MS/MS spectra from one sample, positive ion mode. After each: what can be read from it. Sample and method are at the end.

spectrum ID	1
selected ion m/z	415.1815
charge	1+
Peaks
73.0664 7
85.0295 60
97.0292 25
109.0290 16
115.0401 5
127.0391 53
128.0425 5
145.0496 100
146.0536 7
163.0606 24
C16H31O12+; most likely C16H30O12 as [M+H]+. No structure assigned. RT = 0.4 min.
Peaks: m/z 85.0295 C4H5O2+ | m/z 97.0292 C5H5O2+ | m/z 109.0290 C6H5O2+ | m/z 115.0401 C5H7O3+ | m/z 127.0391 C6H7O3+ | m/z 145.0496 C6H9O4+ | m/z 163.0606 C6H11O5+

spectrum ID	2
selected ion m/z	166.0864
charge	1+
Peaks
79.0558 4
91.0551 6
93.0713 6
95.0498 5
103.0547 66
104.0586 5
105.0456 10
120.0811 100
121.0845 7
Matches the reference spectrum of Phenylalanine. Formula C9H11NO2, ion [M+H]+, structure c1ccccc1CC(N)C(=O)O. RT = 0.5 min.
Peaks: m/z 91.0551 C7H7+ benzyl/tropylium | m/z 95.0498 C6H7O+ (C3H5NO lost) | m/z 103.0547 C8H7+ (CH5NO2 lost) | m/z 120.0811 C8H10N+ phenylalanine immonium

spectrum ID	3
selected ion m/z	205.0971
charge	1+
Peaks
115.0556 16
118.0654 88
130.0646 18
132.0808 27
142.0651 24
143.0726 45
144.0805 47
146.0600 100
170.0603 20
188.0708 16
[M+H]+ of Tryptophan (C11H12N2O2); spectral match. NC(Cc1c[nH]c2ccccc12)C(=O)O. RT = 0.9 min.
Peaks: m/z 118.0654 C8H8N+ (piece *c1c[nH]c2ccccc12) | m/z 130.0646 C9H8N+ indolylmethyl (quinolinium) | m/z 132.0808 C9H10N+ (piece *Cc1c[nH]c2ccccc12) | m/z 142.0651 C10H8N+ (CH5NO2 lost) | m/z 143.0726 C10H9N+• | m/z 144.0805 C10H10N+ (CH3NO2 lost) | m/z 146.0600 C9H8NO+ (C2H5NO lost) | m/z 170.0603 C11H8NO+ (H2O + NH3 lost) | m/z 188.0708 C11H10NO2+ (NH3 lost)

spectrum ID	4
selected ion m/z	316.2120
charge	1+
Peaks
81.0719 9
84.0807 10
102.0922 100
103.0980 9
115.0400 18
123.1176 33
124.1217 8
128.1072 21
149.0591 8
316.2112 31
C16H30NO5+; most likely C16H29NO5 as [M+H]+. No structure assigned. Class: Fatty Acyls. RT = 2.4 min.
Structure candidates for C16H29NO5 [M+H]+, most likely first: 0.11 COC(=O)CCC(=O)OCCN1C(C)(C)CC(O)CC1(C)C | 0.03 CC1(C)CC(OC(=O)CCCC(=O)O)CC(C)(C)N1CCO (in silico) | 0.03 COC(=O)CCC(=O)OC1CC(C)(C)N(CCO)C(C)(C)C1 (in silico) | 0.83 not listed
Peaks: m/z 84.0807 C5H10N+ | m/z 102.0922 C5H12NO+ | m/z 115.0400 C5H7O3+ | m/z 123.1176 C9H15+ (C7H15NO5 lost) | m/z 128.1072 C7H14NO+ (C9H16O4 lost) | m/z 149.0591 C9H9O2+ (C7H21NO3 lost) | m/z 316.2112 precursor

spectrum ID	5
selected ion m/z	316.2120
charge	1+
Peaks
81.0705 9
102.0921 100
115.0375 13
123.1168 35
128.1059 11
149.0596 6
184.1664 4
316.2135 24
C16H30NO5+; most likely C16H29NO5 as [M+H]+. No structure assigned. Class: Fatty Acyls. RT = 2.5 min.
Structure candidates for C16H29NO5 [M+H]+, most likely first: 0.11 COC(=O)CCC(=O)OCCN1C(C)(C)CC(O)CC1(C)C | 0.03 CC1(C)CC(OC(=O)CCCC(=O)O)CC(C)(C)N1CCO (in silico) | 0.03 COC(=O)CCC(=O)OC1CC(C)(C)N(CCO)C(C)(C)C1 (in silico) | 0.83 not listed
Peaks: m/z 81.0705 C6H9+ | m/z 102.0921 C5H12NO+ | m/z 123.1168 C9H15+ (C7H15NO5 lost) | m/z 149.0596 C9H9O2+ (C7H21NO3 lost) | m/z 316.2135 precursor

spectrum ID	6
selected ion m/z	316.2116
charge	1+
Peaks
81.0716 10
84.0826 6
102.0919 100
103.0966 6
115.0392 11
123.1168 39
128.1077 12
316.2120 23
C16H30NO5+; most likely C16H29NO5 as [M+H]+. No structure assigned. RT = 2.5 min.
Structure candidates for C16H29NO5 [M+H]+, most likely first: 0.11 COC(=O)CCC(=O)OCCN1C(C)(C)CC(O)CC1(C)C | 0.03 CC1(C)CC(OC(=O)CCCC(=O)O)CC(C)(C)N1CCO (in silico) | 0.03 COC(=O)CCC(=O)OC1CC(C)(C)N(CCO)C(C)(C)C1 (in silico) | 0.83 not listed
Peaks: m/z 102.0919 C5H12NO+ | m/z 115.0392 C5H7O3+ | m/z 123.1168 C9H15+ (C7H15NO5 lost) | m/z 128.1077 C7H14NO+ (C9H16O4 lost) | m/z 316.2120 precursor

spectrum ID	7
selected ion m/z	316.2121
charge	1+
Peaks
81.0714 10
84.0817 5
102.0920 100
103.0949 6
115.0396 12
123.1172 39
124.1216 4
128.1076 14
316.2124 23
C16H30NO5+; most likely C16H29NO5 as [M+H]+. No structure assigned. RT = 2.6 min.
Structure candidates for C16H29NO5 [M+H]+, most likely first: 0.11 COC(=O)CCC(=O)OCCN1C(C)(C)CC(O)CC1(C)C | 0.03 CC1(C)CC(OC(=O)CCCC(=O)O)CC(C)(C)N1CCO (in silico) | 0.03 COC(=O)CCC(=O)OC1CC(C)(C)N(CCO)C(C)(C)C1 (in silico) | 0.83 not listed
Peaks: m/z 84.0817 C5H10N+ | m/z 102.0920 C5H12NO+ | m/z 115.0396 C5H7O3+ | m/z 123.1172 C9H15+ (C7H15NO5 lost) | m/z 128.1076 C7H14NO+ (C9H16O4 lost) | m/z 316.2124 precursor

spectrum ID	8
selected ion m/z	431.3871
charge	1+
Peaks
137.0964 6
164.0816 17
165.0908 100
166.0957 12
[M+H]+ of C29H50O2: alpha-Tocopherol, Cc1c(C)c2c(c(C)c1O)CCC(C)(CCCC(C)CCCC(C)CCCC(C)C)O2, or an isomer much like it. Class: Prenol lipids. RT = 2.8 min.
Peaks: m/z 137.0964 C9H13O+ | m/z 165.0908 C10H13O2+

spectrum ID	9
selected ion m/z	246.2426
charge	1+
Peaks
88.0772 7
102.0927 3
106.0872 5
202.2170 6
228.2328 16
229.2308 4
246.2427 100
Ion formula C14H32NO2+; adduct and structure open. Class: Fatty Acyls. RT = 5.0 min.
Peaks: m/z 202.2170 C12H28NO+ (C2H4O lost) | m/z 228.2328 C14H30NO+ (H2O lost) | m/z 246.2427 precursor

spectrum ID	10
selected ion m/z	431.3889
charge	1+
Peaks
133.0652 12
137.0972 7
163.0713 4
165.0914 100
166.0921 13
[M+H]+ of C29H50O2: alpha-Tocopherol, Cc1c(C)c2c(c(C)c1O)CCC(C)(CCCC(C)CCCC(C)CCCC(C)C)O2, or an isomer much like it. RT = 5.9 min.
Peaks: m/z 133.0652 C9H9O+ | m/z 137.0972 C9H13O+ | m/z 165.0914 C10H13O2+

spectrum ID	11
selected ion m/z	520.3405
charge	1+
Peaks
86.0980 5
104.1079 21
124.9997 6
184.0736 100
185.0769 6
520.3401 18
lysophosphatidylcholine; LPC 18:2; C26H50NO7P; [M+H]+. RT = 6.8 min.
Peaks: m/z 104.1079 C5H14NO+ | m/z 124.9997 C2H6O4P+ | m/z 184.0736 C5H15NO4P+ | m/z 520.3401 precursor

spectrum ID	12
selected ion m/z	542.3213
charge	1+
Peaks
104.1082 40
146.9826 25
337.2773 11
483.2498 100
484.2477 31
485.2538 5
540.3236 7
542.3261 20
C26H50NNaO7P+; most likely C26H50NO7P as [M+Na]+. No structure assigned. RT = 6.8 min.
Peaks: m/z 104.1082 C5H14NO+ | m/z 146.9826 C2H5NaO4P+ | m/z 337.2773 C24H35N+• | m/z 483.2498 C23H41NaO7P+ (C3H9N lost)

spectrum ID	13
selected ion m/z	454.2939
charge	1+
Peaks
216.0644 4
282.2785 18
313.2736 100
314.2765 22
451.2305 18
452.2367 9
Lipid: LPE 16:0 (C21H44NO7P, [M+H]+). RT = 6.9 min.
Peaks: m/z 216.0644 C5H15NO6P+ | m/z 313.2736 C19H37O3+ (C2H8NO4P lost)

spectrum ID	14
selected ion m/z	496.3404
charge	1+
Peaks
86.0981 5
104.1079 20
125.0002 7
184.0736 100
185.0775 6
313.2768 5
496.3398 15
[M+H]+ of LPC 16:0, C24H50NO7P (rule-based lipid annotation). RT = 7.0 min.
Peaks: m/z 104.1079 C5H14NO+ | m/z 125.0002 C2H6O4P+ | m/z 184.0736 C5H15NO4P+ | m/z 496.3398 precursor

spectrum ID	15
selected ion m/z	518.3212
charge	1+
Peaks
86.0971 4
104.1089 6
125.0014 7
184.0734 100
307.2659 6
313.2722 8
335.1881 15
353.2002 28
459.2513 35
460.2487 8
Ion formula C24H50NNaO7P+; adduct and structure open. RT = 7.0 min.
Peaks: m/z 86.0971 C5H12N+

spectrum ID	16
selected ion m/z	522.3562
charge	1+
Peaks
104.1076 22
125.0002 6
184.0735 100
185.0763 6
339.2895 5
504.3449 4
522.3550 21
Fragments are those of a lysophosphatidylcholine. Mass fits LPC 18:1, C26H52NO7P, as [M+H]+. RT = 7.2 min.
Peaks: m/z 104.1076 C5H14NO+ | m/z 125.0002 C2H6O4P+ | m/z 184.0735 C5H15NO4P+ | m/z 339.2895 C21H39O3+ (C5H14NO4P lost) | m/z 504.3449 C26H51NO6P+ (H2O lost) | m/z 522.3550 precursor

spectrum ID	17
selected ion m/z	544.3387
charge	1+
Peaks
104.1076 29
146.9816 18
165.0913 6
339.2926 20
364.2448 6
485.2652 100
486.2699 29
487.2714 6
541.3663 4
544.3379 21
C26H52NNaO7P+; most likely C26H52NO7P as [M+Na]+. No structure assigned. RT = 7.2 min.
Peaks: m/z 104.1076 C5H14NO+ | m/z 146.9816 C2H5NaO4P+ | m/z 165.0913 C10H13O2+ | m/z 339.2926 C24H37N+• | m/z 485.2652 C23H43NaO7P+ (C3H9N lost) | m/z 544.3379 precursor

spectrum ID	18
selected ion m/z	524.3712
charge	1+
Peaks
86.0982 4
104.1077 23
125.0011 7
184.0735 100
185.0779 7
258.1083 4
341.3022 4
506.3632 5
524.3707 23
Fragments are those of a lysophosphatidylcholine. Mass fits LPC 18:0, C26H54NO7P, as [M+H]+. RT = 7.7 min.
Peaks: m/z 104.1077 C5H14NO+ | m/z 125.0011 C2H6O4P+ | m/z 184.0735 C5H15NO4P+ | m/z 506.3632 C26H53NO6P+ (H2O lost) | m/z 524.3707 precursor

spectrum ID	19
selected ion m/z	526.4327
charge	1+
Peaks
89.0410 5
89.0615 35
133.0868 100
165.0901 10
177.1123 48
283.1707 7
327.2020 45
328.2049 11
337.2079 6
C27H60NO8+; most likely C27H56O8 as [M+NH4]+. No structure assigned. Class: Organooxygen compounds. RT = 8.1 min.
Structure candidates for C27H56O8 [M+NH4]+, most likely first: 0.19 CCCCCCCCCCCCCOCCOCCOCCOCCOCCOCCOCCO | 0.10 CCCCCCCCCCCC(C)OCCOCCOCCOCCOCCOCCOCCO (in silico) | 0.71 not listed
Peaks: m/z 327.2020 C14H31O8+ (C13H29N lost)

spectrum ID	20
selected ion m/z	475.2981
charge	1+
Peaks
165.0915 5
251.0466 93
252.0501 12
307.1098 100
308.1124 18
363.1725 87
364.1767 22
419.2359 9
C28H44O4P+; most likely C28H43O4P as [M+H]+. No structure assigned. RT = 8.3 min.
Structure candidates for C28H43O4P [M+H]+, most likely first: 0.30 bis(2,4-ditert-butylphenyl) hydrogen phosphate, CC(C)(C)c1ccc(OP(=O)(O)Oc2ccc(C(C)(C)C)cc2C(C)(C)C)c(C(C)(C)C)c1 | 0.07 bis(2,6-ditert-butylphenyl) hydrogen phosphate, CC(C)(C)c1cccc(C(C)(C)C)c1OP(=O)(O)Oc1c(C(C)(C)C)cccc1C(C)(C)C | 0.04 CC(C)(C)CC(C)(C)c1ccc(OP(=O)(O)Oc2ccc(C(C)(C)CC(C)(C)C)cc2)cc1 | 0.03 bis(3,5-ditert-butylphenyl) hydrogen phosphate, CC(C)(C)c1cc(OP(=O)(O)Oc2cc(C(C)(C)C)cc(C(C)(C)C)c2)cc(C(C)(C)C)c1 | 0.56 not listed
Peaks: m/z 251.0466 C12H12O4P+ | m/z 307.1098 C16H20O4P+ (C12H24 lost) | m/z 363.1725 C20H28O4P+ (C8H16 lost) | m/z 419.2359 C24H36O4P+ (C4H8 lost)

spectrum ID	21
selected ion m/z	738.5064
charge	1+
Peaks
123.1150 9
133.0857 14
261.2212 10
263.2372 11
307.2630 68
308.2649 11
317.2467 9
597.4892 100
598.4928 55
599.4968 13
Ion formula C41H73NO8P+; adduct and structure open. Class: Glycerophospholipids. RT = 9.1 min.
Peaks: m/z 261.2212 C18H29O+ | m/z 597.4892 C39H65O4+ (C2H8NO4P lost)

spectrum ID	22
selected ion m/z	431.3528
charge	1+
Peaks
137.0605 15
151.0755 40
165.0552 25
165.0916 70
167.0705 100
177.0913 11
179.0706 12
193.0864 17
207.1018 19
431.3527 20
Best ion formula, uncertain: C28H47O3+. RT = 10.6 min.
Peaks: m/z 137.0605 C8H9O2+ | m/z 151.0755 C9H11O2+ | m/z 165.0552 C9H9O3+ | m/z 165.0916 C10H13O2+ | m/z 167.0705 C9H11O3+ | m/z 177.0913 C11H13O2+ | m/z 179.0706 C10H11O3+ | m/z 193.0864 C11H13O3+ | m/z 207.1018 C12H15O3+ | m/z 431.3527 precursor

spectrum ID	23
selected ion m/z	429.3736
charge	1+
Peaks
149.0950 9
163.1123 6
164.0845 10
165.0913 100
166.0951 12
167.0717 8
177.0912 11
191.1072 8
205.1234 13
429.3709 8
Ion formula C29H49O2+; adduct and structure open. RT = 10.9 min.
Structure candidates for C29H48O2 [M+H]+, most likely first: 0.26 Cc1c(C)c2c(c(C)c1O)CCC(C)(C=CCC(C)CCCC(C)CCCC(C)C)O2 | 0.74 not listed
Peaks: m/z 163.1123 C11H15O+ | m/z 164.0845 C10H12O2+• | m/z 165.0913 C10H13O2+ | m/z 177.0912 C11H13O2+ | m/z 191.1072 C12H15O2+ | m/z 205.1234 C13H17O2+ | m/z 429.3709 precursor

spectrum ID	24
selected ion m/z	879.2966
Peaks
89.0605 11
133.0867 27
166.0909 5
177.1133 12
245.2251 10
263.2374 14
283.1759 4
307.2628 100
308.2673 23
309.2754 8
Unknown. RT = 13.2 min

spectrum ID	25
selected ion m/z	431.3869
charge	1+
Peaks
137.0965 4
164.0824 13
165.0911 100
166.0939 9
[M+H]+ of C29H50O2: alpha-Tocopherol, Cc1c(C)c2c(c(C)c1O)CCC(C)(CCCC(C)CCCC(C)CCCC(C)C)O2, or an isomer much like it. RT = 13.5 min.
Peaks: m/z 137.0965 C9H13O+ | m/z 165.0911 C10H13O2+

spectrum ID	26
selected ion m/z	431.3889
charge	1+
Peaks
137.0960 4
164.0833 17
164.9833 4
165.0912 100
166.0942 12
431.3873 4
[M+H]+ of C29H50O2: alpha-Tocopherol, Cc1c(C)c2c(c(C)c1O)CCC(C)(CCCC(C)CCCC(C)CCCC(C)C)O2, or an isomer much like it. RT = 13.5 min.
Peaks: m/z 137.0960 C9H13O+ | m/z 164.0833 C10H12O2+• | m/z 165.0912 C10H13O2+ | m/z 431.3873 precursor

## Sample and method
Source given for the study: food metagenome
Acquired on: maXis
Run details: extract: ethanol-water (9:1); method: C18 reverse phase UHPLC, ESI positive, Bruker maXis impact HD; material: beverage; food category: beverage_nonalcoholic; setting: liquid
Title: GFOP - Food - Beverage - Data set 1
